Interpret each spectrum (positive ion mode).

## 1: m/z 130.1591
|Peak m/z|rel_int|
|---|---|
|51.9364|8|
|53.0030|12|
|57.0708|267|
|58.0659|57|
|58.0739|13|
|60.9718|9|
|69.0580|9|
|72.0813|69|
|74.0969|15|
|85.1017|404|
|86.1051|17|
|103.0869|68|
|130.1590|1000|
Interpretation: The ion is C8H20N+. Class: Organonitrogen compounds. Estimated probability 0.97. Retention time: 33.4 min.
Fragment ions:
  57.0708 C4H9+ (loss of C4H11N)
  58.0659 C3H8N+ (loss of C5H12)
  72.0813 C4H10N+ (loss of C4H10)
  85.1017 C6H13+ (loss of C2H7N)
  130.1590 C8H20N+ (precursor)

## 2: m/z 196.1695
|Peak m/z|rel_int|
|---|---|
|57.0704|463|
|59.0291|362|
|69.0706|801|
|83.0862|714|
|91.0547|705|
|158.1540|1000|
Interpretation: The ion is C12H22NO+. Estimated probability 0.99. Retention time: 33.4 min.
Fragment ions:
  57.0704 C4H9+
  69.0706 C5H9+
  83.0862 C6H11+
  91.0547 C7H7+
  158.1540 C9H20NO+ (loss of C3H2)

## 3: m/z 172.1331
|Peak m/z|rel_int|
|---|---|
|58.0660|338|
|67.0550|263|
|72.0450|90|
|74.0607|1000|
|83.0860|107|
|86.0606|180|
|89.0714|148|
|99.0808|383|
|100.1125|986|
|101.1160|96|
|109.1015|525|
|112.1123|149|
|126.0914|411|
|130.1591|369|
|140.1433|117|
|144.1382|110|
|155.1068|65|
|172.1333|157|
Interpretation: The ion is C9H18NO2+. Estimated probability 1.00. Retention time: 33.4 min.
Fragment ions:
  67.0550 C5H7+
  83.0860 C6H11+ (loss of C3H7NO2)
  99.0808 C6H11O+ (loss of C3H7NO)
  109.1015 C8H13+ (loss of CH5NO2)
  155.1068 C9H15O2+ (loss of NH3)
  172.1333 C9H18NO2+ (precursor)

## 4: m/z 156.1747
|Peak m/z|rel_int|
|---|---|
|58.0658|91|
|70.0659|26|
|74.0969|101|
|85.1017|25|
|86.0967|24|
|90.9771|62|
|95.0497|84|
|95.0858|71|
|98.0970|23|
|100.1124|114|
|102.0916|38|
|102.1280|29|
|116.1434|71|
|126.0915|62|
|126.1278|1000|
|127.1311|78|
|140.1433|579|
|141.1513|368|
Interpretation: The ion is C10H22N+. Estimated probability 0.99. Retention time: 33.4 min.
Fragment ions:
  58.0658 C3H8N+ (loss of C7H14)
  74.0969 C4H12N+ (loss of C6H10)
  100.1124 C6H14N+ (loss of C4H8)
  116.1434 C7H18N+ (loss of C3H4)
  126.1278 C8H16N+ (loss of C2H6)
  140.1433 C9H18N+ (loss of CH4)

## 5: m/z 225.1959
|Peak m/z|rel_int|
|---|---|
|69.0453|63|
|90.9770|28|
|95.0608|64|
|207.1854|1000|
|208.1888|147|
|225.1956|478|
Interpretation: Likely formula C13H24N2O ([M+H]+, ion C13H25N2O+). Estimated probability 0.95. Retention time: 33.5 min.
Ranked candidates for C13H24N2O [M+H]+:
  1-(1H-imidazol-2-yl)decan-1-ol, CCCCCCCCCC(O)c1ncc[nH]1, p=36%
  1-(1H-imidazol-2-yl)decan-2-ol, CCCCCCCCC(O)Cc1ncc[nH]1, p=12%
  CCCCCCCCCC(O)c1cnc[nH]1 (in silico), p=4%
  none of these, p=48%
Fragment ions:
  69.0453 C3H5N2+
  95.0608 C5H7N2+
  207.1854 C13H23N2+ (loss of H2O)
  225.1956 C13H25N2O+ (precursor)

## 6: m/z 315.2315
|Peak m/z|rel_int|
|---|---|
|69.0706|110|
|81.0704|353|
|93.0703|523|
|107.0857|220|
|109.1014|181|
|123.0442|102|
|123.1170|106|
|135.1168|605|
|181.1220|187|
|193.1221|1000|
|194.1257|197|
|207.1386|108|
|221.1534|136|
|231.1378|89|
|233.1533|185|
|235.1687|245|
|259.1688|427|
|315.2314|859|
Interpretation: Likely formula C21H30O2 ([M+H]+, ion C21H31O2+). Estimated probability 0.95. Retention time: 33.5 min.
Ranked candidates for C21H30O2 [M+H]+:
  delta9-Tetrahydrocannabinol, CCCCCc1cc(O)c2c(c1)OC(C)(C)C1CCC(C)=CC21, p=21%
  Cannabidiol, C=C(C)C1CCC(C)=CC1c1c(O)cc(CCCCC)cc1O, p=19%
  Isotetrahydrocannabinol, C=C(C)C1CCC2(C)CC1c1c(O)cc(CCCCC)cc1O2, p=4%
  C=C(C)C1CCC=C(C)C1c1c(O)cc(CCCCC)cc1O, p=4%
  CC=CC1CCC(C)=CC1c1c(O)cc(CCCCC)cc1O, p=4%
  none of these, p=48%
Fragment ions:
  69.0706 C5H9+
  81.0704 C6H9+
  93.0703 C7H9+
  107.0857 C8H11+
  109.1014 C8H13+
  123.0442 C7H7O2+
  123.1170 C9H15+
  135.1168 C10H15+
  181.1220 C11H17O2+
  193.1221 C12H17O2+
  207.1386 C13H19O2+
  221.1534 C14H21O2+ (loss of C7H10)
  231.1378 C15H19O2+ (loss of C6H12)
  233.1533 C15H21O2+ (loss of C6H10)
  235.1687 C15H23O2+ (loss of C6H8)
  259.1688 C17H23O2+ (loss of C4H8)
  315.2314 C21H31O2+ (precursor)

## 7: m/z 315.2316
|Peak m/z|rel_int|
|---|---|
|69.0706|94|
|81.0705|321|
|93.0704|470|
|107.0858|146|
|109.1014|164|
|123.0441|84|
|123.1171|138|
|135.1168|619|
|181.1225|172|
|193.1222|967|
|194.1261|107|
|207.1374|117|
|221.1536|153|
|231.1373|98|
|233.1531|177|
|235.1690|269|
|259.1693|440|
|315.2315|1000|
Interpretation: Likely formula C21H30O2 ([M+H]+, ion C21H31O2+). Estimated probability 0.95. Retention time: 33.5 min.
Ranked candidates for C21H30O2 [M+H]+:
  delta9-Tetrahydrocannabinol, CCCCCc1cc(O)c2c(c1)OC(C)(C)C1CCC(C)=CC21, p=21%
  Cannabidiol, C=C(C)C1CCC(C)=CC1c1c(O)cc(CCCCC)cc1O, p=19%
  Isotetrahydrocannabinol, C=C(C)C1CCC2(C)CC1c1c(O)cc(CCCCC)cc1O2, p=4%
  C=C(C)C1CCC=C(C)C1c1c(O)cc(CCCCC)cc1O, p=4%
  CC=CC1CCC(C)=CC1c1c(O)cc(CCCCC)cc1O, p=4%
  none of these, p=48%
Fragment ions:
  69.0706 C5H9+
  81.0705 C6H9+
  93.0704 C7H9+
  107.0858 C8H11+
  109.1014 C8H13+
  123.0441 C7H7O2+
  123.1171 C9H15+
  135.1168 C10H15+
  181.1225 C11H17O2+
  193.1222 C12H17O2+
  207.1374 C13H19O2+
  221.1536 C14H21O2+ (loss of C7H10)
  231.1373 C15H19O2+ (loss of C6H12)
  233.1531 C15H21O2+ (loss of C6H10)
  235.1690 C15H23O2+ (loss of C6H8)
  259.1693 C17H23O2+ (loss of C4H8)
  315.2315 C21H31O2+ (precursor)

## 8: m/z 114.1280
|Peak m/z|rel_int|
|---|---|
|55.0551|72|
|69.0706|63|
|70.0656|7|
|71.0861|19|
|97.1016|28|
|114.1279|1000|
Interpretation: Likely formula C7H15N ([M+H]+, ion C7H16N+). Estimated probability 0.99. Retention time: 33.5 min.
Ranked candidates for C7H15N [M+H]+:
  Azocane, C1CCCNCCC1, p=10%
  2,6-Dimethylpiperidine, CC1CCCC(C)N1, p=4%
  hept-6-en-1-amine, C=CCCCCCN, p=3%
  N-ethenyl-3-methylbutan-1-amine, C=CNCCC(C)C, p=3%
  none of these, p=80%
Fragment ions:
  55.0551 C4H7+ (loss of C3H9N)
  69.0706 C5H9+ (loss of C2H7N)
  70.0656 C4H8N+ (loss of C3H8)
  71.0861 C5H11+ (loss of C2H5N)
  97.1016 C7H13+ (loss of NH3)
  114.1279 C7H16N+ (precursor)

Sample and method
Species named by the depositors: Water
This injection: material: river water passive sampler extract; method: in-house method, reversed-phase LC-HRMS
Keywords: Network
Accession: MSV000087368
